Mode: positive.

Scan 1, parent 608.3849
- Short [<10%]: 73.0654 [C4H9O+]	107.0705	130.0865	131.0703	149.8513	168.8118	172.8964	175.0963	221.1383 [C10H21O5+]	223.1544 [C10H23O5+]	249.1828	303.3453	524.0742
- Medium [10-40%]: 87.0446 [C4H7O2+]	177.1121 [C8H17O4+]	591.3610
- Tall [>40%]: 89.0602 [C4H9O2+]	133.0860 [C6H13O3+]
Formula C26H54O14, ion [M+NH4]+. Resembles HO-PEG13-OH (OCCOCCOCCOCCOCCOCCOCCOCCOCCOCCOCCOCCOCCO) but not peak for peak; possibly an isomer. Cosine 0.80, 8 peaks. Retention 378 s.

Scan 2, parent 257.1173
- Short [<10%]: 155.0856 [C12H11+ loss of C4H6O3]	157.1013 [C12H13+ loss of C4H4O3]	169.0648 [C12H9O+ loss of C4H8O2]	169.1014 [C13H13+ loss of C3H4O3]	173.0963 [C12H13O+ loss of C4H4O2]	183.0804 [C13H11O+ loss of C3H6O2]	183.1169 [C14H15+ loss of C2H2O3]	185.0961 [C13H13O+ loss of C3H4O2]	187.0754 [C12H11O2+ loss of C4H6O]	187.1118 [C13H15O+ loss of C3H2O2]	197.0599 [C13H9O2+ loss of C3H8O]	197.0962 [C14H13O+ loss of C2H4O2]	197.1295	201.0912 [C13H13O2+ loss of C3H4O]	211.0755 [C14H11O2+ loss of C2H6O]	211.1118 [C15H15O+ loss of CH2O2]	213.0911 [C14H13O2+ loss of C2H4O]	215.0705 [C13H11O3+ loss of C3H6]	215.1069 [C14H15O2+ loss of C2H2O]	225.0546	225.0910 [C15H13O2+ loss of CH4O]	229.0854 [C14H13O3+ loss of C2H4]	229.0974	229.1223 [C15H17O2+ loss of CO]	239.0702	239.1062 [C16H15O2+ loss of H2O]
- Medium [10-40%]: 242.0935 [C15H14O3+•]
- Tall [>40%]: 257.1167 [C16H17O3+ (precursor)]
Level 4: C16H17O3+. Retention 375 s.

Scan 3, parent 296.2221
- Short [<10%]: 107.0860 [C8H11+ loss of C9H19NO3]	176.0708	190.0862	204.0658	204.1021	208.0967	218.0809	218.1175	222.1123	222.1486 [C13H20NO2+ loss of C4H10O]	232.0965	236.0916	236.1276	236.1646 [C14H22NO2+ loss of C3H8O]	246.0754	246.1119	250.1072	250.1437	264.0868	264.1229	264.1418	264.1591	278.1024	278.1391	278.1748	278.2114 [C17H28NO2+ loss of H2O]
- Medium [10-40%]: 182.1540 [C11H20NO+ loss of C6H10O2]
- Tall [>40%]: 296.2220 [C17H30NO3+ (precursor)]
Ion formula C17H30NO3+; adduct and structure open. (p = 0.99). Retention 376 s.

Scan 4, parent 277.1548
- Short [<10%]: 120.0811 [C8H10N+ loss of C7H11NO3]	161.0963 [C11H13O+ loss of C4H8N2O2]	173.0965 [C12H13O+ loss of C3H8N2O2]	175.0754 [C11H11O2+ loss of C4H10N2O]	189.0911 [C12H13O2+ loss of C3H8N2O]	190.1228 [C12H16NO+ loss of C3H5NO2]	199.0760 [C13H11O2+ loss of C2H10N2O]	203.0703 [C12H11O3+ loss of C3H10N2]	203.1066 [C13H15O2+ loss of C2H6N2O]	204.1384 [C13H18NO+ loss of C2H3NO2]	217.0508	217.0972 [C12H13N2O2+ loss of C3H8O]	217.1224 [C14H17O2+ loss of CH4N2O]	231.0649	231.1019 [C14H15O3+ loss of CH6N2]	245.0804	245.0926	245.1286 [C14H17N2O2+ loss of CH4O]	249.0904	249.1117	249.1256	259.0954	259.1093	259.1453 [C15H19N2O2+ loss of H2O]
- Medium [10-40%]: 130.0865 [C6H12NO2+ loss of C9H9NO]	217.0858 [C13H13O3+ loss of C2H8N2]	232.1335 [C14H18NO2+ loss of CH3NO]
- Tall [>40%]: 277.1552 [C15H21N2O3+ (precursor)]
Ion formula C15H21N2O3+; adduct and structure open. (p = 0.91). Retention 371 s.

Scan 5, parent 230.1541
- Short [<10%]: 134.0966 [C9H12N+ loss of C6H8O]	135.1044 [C9H13N+•]	158.0961 [C11H12N+ loss of C4H8O]	159.0807 [C11H11O+ loss of C4H9N]	170.0961 [C12H12N+ loss of C3H8O]	172.1121 [C12H14N+ loss of C3H6O]	174.0916 [C11H12NO+ loss of C4H8]	180.1383 [C11H18NO+ loss of C4H2]	184.0752	184.1200	188.0699	188.1071 [C12H14NO+ loss of C3H6]	198.0911	198.1489	202.0493	202.0856	202.0946	212.0688	212.1058	212.1431 [C15H18N+ loss of H2O]	212.1642
- Medium [10-40%]: 202.1226 [C13H16NO+ loss of C2H4]
- Tall [>40%]: 230.1543 [C15H20NO+ (precursor)]
Ion formula C15H20NO+; adduct and structure open. (p = 0.92). Retention 379 s.

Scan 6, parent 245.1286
- Short [<10%]: 129.0701 [C10H9+ loss of C4H8N2O2]	143.0856 [C11H11+ loss of C3H6N2O2]	145.1012 [C11H13+ loss of C3H4N2O2]	157.0649 [C11H9O+ loss of C3H8N2O]	157.1012 [C12H13+ loss of C2H4N2O2]	171.0805 [C12H11O+ loss of C2H6N2O]	171.1167 [C13H15+ loss of CH2N2O2]	173.0961 [C12H13O+ loss of C2H4N2O]	175.0754 [C11H11O2+ loss of C3H6N2]	185.0596 [C12H9O2+ loss of C2H8N2]	185.0962 [C13H13O+ loss of CH4N2O]	185.1325	189.0910 [C12H13O2+ loss of C2H4N2]	199.0755 [C13H11O2+ loss of CH6N2]	199.1116	199.1228 [C13H15N2+ loss of CH2O2]	199.1481	201.0911 [C13H13O2+ loss of CH4N2]	203.0700	203.1068 [C13H15O2+ loss of CH2N2]	213.0548	213.0911	217.0501	217.0863	217.1221	227.0703	227.1063
- Tall [>40%]: 245.1284 [C14H17N2O2+ (precursor)]
Ion formula C14H17N2O2+; adduct and structure open. (p = 0.99). Retention 377 s.

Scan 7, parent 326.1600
- Short [<10%]: 74.0244 [C2H4NO2+]	124.1123 [C8H14N+]	161.0961 [C11H13O+ loss of C5H11NO5]	193.1225 [C12H17O2+ loss of C4H7NO4]	202.1226 [C13H16NO+ loss of C3H8O5]	206.1177 [C12H16NO2+ loss of C4H8O4]	220.0967 [C12H14NO3+ loss of C4H10O3]	220.1333 [C13H18NO2+ loss of C3H6O4]	230.1174 [C14H16NO2+ loss of C2H8O4]	234.1122 [C13H16NO3+ loss of C3H8O3]	234.1489 [C14H20NO2+ loss of C2H4O4]	248.0919 [C13H14NO4+ loss of C3H10O2]	266.1036 [C13H16NO5+ loss of C3H8O]	276.1228 [C15H18NO4+ loss of CH6O2]	280.1196 [C14H18NO5+ loss of C2H6O]	308.1829	308.2221
- Medium [10-40%]: 95.0860 [C7H11+]	175.1118 [C12H15O+ loss of C4H9NO5]	203.1067 [C13H15O2+ loss of C3H9NO4]	248.1279 [C14H18NO3+ loss of C2H6O3]	266.1383 [C14H20NO4+ loss of C2H4O2]	280.0820	280.1546 [C15H22NO4+ loss of CH2O2]	294.0973	294.1322	308.1484
- Tall [>40%]: 326.1601 [C16H24NO6+ (precursor)]
Ion formula C16H24NO6+; adduct and structure open. Likely class: Carboxylic acids and derivatives. (p = 0.99). Retention 372 s.

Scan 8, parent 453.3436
- Short [<10%]: 96.0813 [C6H10N+]	113.1080 [C6H13N2+]	124.0760	208.1806	210.1491	219.9741	226.1914 [C12H24N3O+]	227.1762 [C12H23N2O2+]	228.1596 [C12H22NO3+]	243.1014	303.3368	321.2646 [C18H33N4O+ loss of C6H12O3]	329.1169	339.2757 [C18H35N4O2+ loss of C6H10O2]	340.2599 [C18H34N3O3+ loss of C6H11NO]	343.1316	361.1405	421.1224	421.1608	435.1450	435.1759	435.2112
- Medium [10-40%]: 114.0917 [C6H12NO+]	209.1649 [C12H21N2O+]	322.2488 [C18H32N3O2+ loss of C6H13NO2]
- Tall [>40%]: 435.3330 [C24H43N4O3+ loss of H2O]	453.3434 [C24H45N4O4+ (precursor)]
Ion formula C24H45N4O4+; adduct and structure open. Likely class: Lactams. (p = 0.99). Retention 382 s.

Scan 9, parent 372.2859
- Short [<10%]: 69.0705	91.0548 [C7H7+]	96.0813 [C6H10N+]	129.0913 [C7H13O2+]	146.1176 [C7H16NO2+]	209.1648 [C12H21N2O+ loss of C7H17NO3]	210.1493	217.9584	221.8663	227.1754 [C12H23N2O2+ loss of C7H15NO2]	241.1910 [C13H25N2O2+ loss of C6H13NO2]	303.3438	322.2491 [C18H32N3O2+ loss of CH6O2]	340.2593 [C18H34N3O3+ loss of CH4O]	354.2754 [C19H36N3O3+ loss of H2O]
- Medium [10-40%]: 114.0917 [C6H12NO+]	242.1751 [C13H24NO3+ loss of C6H14N2O]	245.9537	259.2018 [C13H27N2O3+ loss of C6H11NO]	355.2591 [C19H35N2O4+ loss of NH3]
- Tall [>40%]: 372.2858 [C19H38N3O4+ (precursor)]
Likely formula C19H37N3O4 ([M+H]+, ion C19H38N3O4+). (p = 0.97). Retention 363 s.
Chance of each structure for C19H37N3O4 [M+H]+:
- COC(=O)CCCCCNC(=O)CCCCCNC(=O)CCCCCN (in silico): 21%
- something else: 79%

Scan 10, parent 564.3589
- Short [<10%]: 51.9082	87.0447 [C4H7O2+]	130.0865	131.0704 [C6H11O3+]	167.9174	221.1383 [C10H21O5+]	303.3520	444.1719	514.1821	546.2069
- Medium [10-40%]: 177.1122 [C8H17O4+]	303.3307	547.3300
- Tall [>40%]: 89.0603 [C4H9O2+]	133.0861 [C6H13O3+]
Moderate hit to dodecaethylene glycol, OCCOCCOCCOCCOCCOCCOCCOCCOCCOCCOCCOCCO; C24H50O13 as [M+NH4]+. The formula is firmer than the structure. Compound class: Organic oxygen compounds / Organooxygen compounds. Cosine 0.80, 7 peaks. Retention 370 s.

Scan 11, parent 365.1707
- Short [<10%]: 201.0906 [C13H13O2+ loss of C5H12N2O4]	260.1148	261.1238 [C14H17N2O3+ loss of C4H8O3]	263.1028 [C13H15N2O4+ loss of C5H10O2]	273.1249 [C15H17N2O3+ loss of C3H8O3]	277.1185 [C14H17N2O4+ loss of C4H8O2]	283.1067	287.0900	287.1035 [C15H15N2O4+ loss of C3H10O2]	287.1396 [C16H19N2O3+ loss of C2H6O3]	291.0990 [C14H15N2O5+ loss of C4H10O]	291.1351 [C15H19N2O4+ loss of C3H6O2]	301.1210	304.1529	305.1169	305.1505 [C16H21N2O4+ loss of C2H4O2]	306.1350 [C16H20NO5+ loss of C2H5NO]	315.0970	315.1341 [C17H19N2O4+ loss of CH6O2]	319.1292 [C16H19N2O5+ loss of C2H6O]	319.1665 [C17H23N2O4+ loss of CH2O2]	333.1111	337.1440	347.1269	347.1975
- Medium [10-40%]: 333.1446 [C17H21N2O5+ loss of CH4O]	347.1609 [C18H23N2O5+ loss of H2O]
- Tall [>40%]: 365.1697 [C18H25N2O6+ (precursor)]
Ion formula C18H25N2O6+; adduct and structure open. (p = 0.97). Retention 354 s.

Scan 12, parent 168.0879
- Short [<10%]: 58.0659 [C3H8N+ loss of C3H2N4O]	83.0610 [C4H7N2+ loss of C2H3N3O]	84.0450 [C4H6NO+ loss of C2H4N4]	85.0514	100.0874	102.0554	109.0400 [C5H5N2O+ loss of CH5N3]	125.0824
- Medium [10-40%]: 86.0355	126.0665 [C5H8N3O+ loss of CH2N2]
- Tall [>40%]: 168.0882 [C6H10N5O+ (precursor)]
Likely formula C6H9N5O ([M+H]+, ion C6H10N5O+). Likely class: Triazines. (p = 0.97). Retention 370 s.
Chance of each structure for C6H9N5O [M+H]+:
- n-cyclopropylammeline, Nc1nc(O)nc(NC2CC2)n1: 43%
- 6-amino-4-(prop-2-enylamino)-1H-1,3,5-triazin-2-one, C=CCNc1nc(N)[nH]c(=O)n1: 6%
- something else: 51%

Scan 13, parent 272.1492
- Short [<10%]: 59.0499	73.0655 [C4H9O+ loss of C9H13NO4]	87.0811	97.0653	129.0912 [C7H13O2+ loss of C6H9NO3]	156.0656 [C7H10NO3+ loss of C6H12O2]	159.0652
- Medium [10-40%]: 69.0706 [C5H9+]	144.0657 [C6H10NO3+ loss of C7H12O2]
- Tall [>40%]: 212.1283 [C11H18NO3+ loss of C2H4O2]	272.1496 [C13H22NO5+ (precursor)]
Ion formula probably C13H22NO5+. Likely class: Carboxylic acids and derivatives. (p = 0.80). Retention 362 s.

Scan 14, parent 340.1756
- Short [<10%]: 80.0501 [C5H6N+]	95.0860 [C7H11+]	140.0706 [C7H10NO2+]	175.1118 [C12H15O+ loss of C5H11NO5]	179.1068 [C11H15O2+ loss of C6H11NO4]	200.0920 [C9H14NO4+ loss of C8H12O2]	202.1226 [C13H16NO+ loss of C4H10O5]	206.1176 [C12H16NO2+ loss of C5H10O4]	207.1378 [C13H19O2+ loss of C4H7NO4]	220.1328 [C13H18NO2+ loss of C4H8O4]	230.1177 [C14H16NO2+ loss of C3H10O4]	235.1326 [C14H19O3+ loss of C3H7NO3]	248.0915	248.1278 [C14H18NO3+ loss of C3H8O3]	262.1438 [C15H20NO3+ loss of C2H6O3]	266.1379	280.1194 [C14H18NO5+ loss of C3H8O]	294.1696 [C16H24NO4+ loss of CH2O2]	303.3332	304.1908	308.1133	308.1475	322.1642	322.2004
- Medium [10-40%]: 88.0398 [C3H6NO2+]	203.1067 [C13H15O2+ loss of C4H11NO4]	280.1543 [C15H22NO4+ loss of C2H4O2]
- Tall [>40%]: 340.1756 [C17H26NO6+ (precursor)]
Ion formula C17H26NO6+; adduct and structure open. (p = 1.00). Retention 378 s.

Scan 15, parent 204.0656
- Short [<10%]: 133.1012	144.0809	148.0758 [C9H10NO+ loss of C2O2]	162.0916	176.0707 [C10H10NO2+ loss of CO]	176.0790	176.1072	176.1153	176.1433	186.0914
- Medium [10-40%]: 190.0499 [C10H8NO3+ loss of CH2]
- Tall [>40%]: 162.0550 [C9H8NO2+ loss of C2H2O]	204.0657 [C11H10NO3+ (precursor)]
Likely formula C11H9NO3 ([M+H]+, ion C11H10NO3+). Likely class: Quinolines and derivatives. (p = 0.92). Retention 371 s.

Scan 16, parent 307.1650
- Short [<10%]: 124.0759	159.0805	173.0961	187.0753	201.0909	217.0858	219.1014	229.0858	229.1338 [C14H17N2O+ loss of C2H6O3]	233.0936	233.1286	247.0960	247.1081 [C13H15N2O3+ loss of C3H8O]	247.1440 [C14H19N2O2+ loss of C2H4O2]	257.1281	261.1244 [C14H17N2O3+ loss of C2H6O]	261.1600 [C15H21N2O2+ loss of CH2O2]	262.1089	263.1408	263.1751 [C15H23N2O2+ loss of CO2]	265.1184	275.1031	279.1004	279.1354	289.1194
- Medium [10-40%]: 275.1389 [C15H19N2O3+ loss of CH4O]	289.1547 [C16H21N2O3+ loss of H2O]
- Tall [>40%]: 307.1651 [C16H23N2O4+ (precursor)]
Likely formula C16H22N2O4 ([M+H]+, ion C16H23N2O4+). (p = 0.88). Retention 361 s.

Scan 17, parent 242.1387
- Short [<10%]: 105.0702 [C8H9+ loss of C4H11NO4]	122.0967 [C8H12N+ loss of C4H8O4]	136.1118 [C9H14N+ loss of C3H6O4]	138.0915 [C8H12NO+ loss of C4H8O3]	164.1071 [C10H14NO+ loss of C2H6O3]	168.1019 [C9H14NO2+ loss of C3H6O2]	171.0800 [C12H11O+ loss of H9NO3]	182.0816 [C9H12NO3+ loss of C3H8O]	186.0907	186.0991	192.1019 [C11H14NO2+ loss of CH6O2]	196.0841	197.0954	198.0905	198.1269	200.0700	200.1060	210.0764	214.0947	224.1637
- Medium [10-40%]: 150.0915 [C9H12NO+ loss of C3H8O3]	166.0864 [C9H12NO2+ loss of C3H8O2]	182.1171 [C10H16NO2+ loss of C2H4O2]	210.1125 [C11H16NO3+ loss of CH4O]	214.0850	214.1217
- Tall [>40%]: 224.1281 [C12H18NO3+ loss of H2O]	242.1378 [C12H20NO4+ (precursor)]
Likely formula C12H19NO4 ([M+H]+, ion C12H20NO4+). (p = 0.85). Retention 357 s.

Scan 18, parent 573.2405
- Short [<10%]: 70.0659 [C4H8N+]	84.0815	86.0973 [C5H12N+]	116.0710 [C5H10NO2+]	122.0605 [C7H8NO+]	129.1028	192.9378	303.3321	353.1355 [C16H21N2O7+]	370.1605 [C16H24N3O7+]	398.1558 [C17H24N3O8+ loss of C7H13NO4]	481.1931 [C21H29N4O9+ loss of C3H8O3]	496.1924 [C22H30N3O10+ loss of C2H7NO2]	541.2192	562.9507
- Medium [10-40%]: 84.0451 [C4H6NO+]	150.0553 [C8H8NO2+]	209.0924 [C10H13N2O3+]	210.0763 [C10H12NO4+]	227.1025 [C10H15N2O4+]	255.0981 [C11H15N2O5+]	270.0973 [C12H16NO6+]	287.1245 [C12H19N2O6+]	430.1819 [C18H28N3O9+ loss of C6H9NO3]	513.2194 [C22H33N4O10+ loss of C2H4O2]
- Tall [>40%]: 144.0657 [C6H10NO3+]	182.0814 [C9H12NO3+]	269.1132 [C12H17N2O5+]
Ion formula C24H37N4O12+; adduct and structure open. Likely class: Carboxylic acids and derivatives. (p = 0.91). Retention 352 s.

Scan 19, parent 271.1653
- Short [<10%]: 86.0971	143.0813 [C6H11N2O2+ loss of C7H12O2]	169.1018	183.0806	183.1170	197.0961	199.1118	201.0909	211.0753	211.1125	215.0709	215.1071	225.0912	225.1272	227.1064	229.0861	239.0701	239.1387 [C12H19N2O3+ loss of CH4O]	243.0650	243.1014	243.1369	253.0856	253.1211
- Tall [>40%]: 98.0606 [C5H8NO+ loss of C8H15NO3]	211.1442 [C11H19N2O2+ loss of C2H4O2]	271.1654 [C13H23N2O4+ (precursor)]
Ion formula C13H23N2O4+; adduct and structure open. This ion alone may not settle the call. (p = 0.92). Retention 370 s.

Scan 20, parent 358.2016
- Short [<10%]: 168.1019	216.1021	243.1018	270.1126	298.1096	312.1258	330.1360	340.1197	340.1744	340.2123
- Tall [>40%]: 148.1122 [C10H14N+]	358.2014 [C21H28NO4+ (precursor)]
Ion formula C21H28NO4+; adduct and structure open. (p = 0.99). Retention 358 s.

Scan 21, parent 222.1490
- Short [<10%]: 106.0655	134.0601 [C8H8NO+ loss of C5H12O]	134.0967	148.0757 [C9H10NO+ loss of C4H10O]	148.1121	152.0709	162.0552	162.0916 [C10H12NO+ loss of C3H8O]	162.1278 [C11H16N+ loss of C2H4O2]	166.0864 [C9H12NO2+ loss of C4H8]	172.1120	176.0706	176.1071 [C11H14NO+ loss of C2H6O]	178.0865 [C10H12NO2+ loss of C3H8]	178.1227	180.0654	180.1022	190.0498	190.0863	194.0812	194.1177 [C11H16NO2+ loss of C2H4]	204.0653	204.1020	204.1385 [C13H18NO+ loss of H2O]	208.0603	208.0974
- Medium [10-40%]: 190.1227 [C12H16NO+ loss of CH4O]
- Tall [>40%]: 222.1491 [C13H20NO2+ (precursor)]
Ion formula C13H20NO2+; adduct and structure open. (p = 0.99). Retention 368 s.

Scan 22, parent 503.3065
- Short [<10%]: 76.9706	86.0969	87.0446 [C4H7O2+]	107.0705 [C4H11O3+ (piece *OCCOCCO)]	125.9308	127.0501	128.8446	157.1174	161.0585	176.0921	189.0908	220.0018	252.2319	293.7843	303.3468	407.1696	410.8409	443.1459	485.1557
- Medium [10-40%]: 177.1125 [C8H17O4+ (piece *CCOCCOCCOCCO)]
- Tall [>40%]: 89.0603 [C4H9O2+ (piece *CCOCCO)]	133.0861 [C6H13O3+ (piece *CCOCCOCCO)]
[M+H]+ of C22H46O12: undecaethylene glycol, OCCOCCOCCOCCOCCOCCOCCOCCOCCOCCOCCO. Likely class: Organooxygen compounds. (p = 0.92). Retention 361 s.
Chance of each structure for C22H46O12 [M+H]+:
- undecaethylene glycol, OCCOCCOCCOCCOCCOCCOCCOCCOCCOCCOCCO: 92%
- something else: 8%

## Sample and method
Listed for the study as a whole: Synechococcus, environmental samples
Acquired on: Orbitrap QExactive HF
Study design: Interlaboratory comparison of LC-MS/MS analysis of marine dissolved organic matter and algal extracts. Samples include algal extract, a marine DOM mixture, and their mixtures at different ratios, with blanks and QC.
Preparation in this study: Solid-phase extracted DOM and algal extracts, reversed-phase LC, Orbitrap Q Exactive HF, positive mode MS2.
Material: mixture of algal extract and marine DOM
Project: DOM Interlab-LCMS 2021 - lab15
Keywords: DOM, Interlab Study
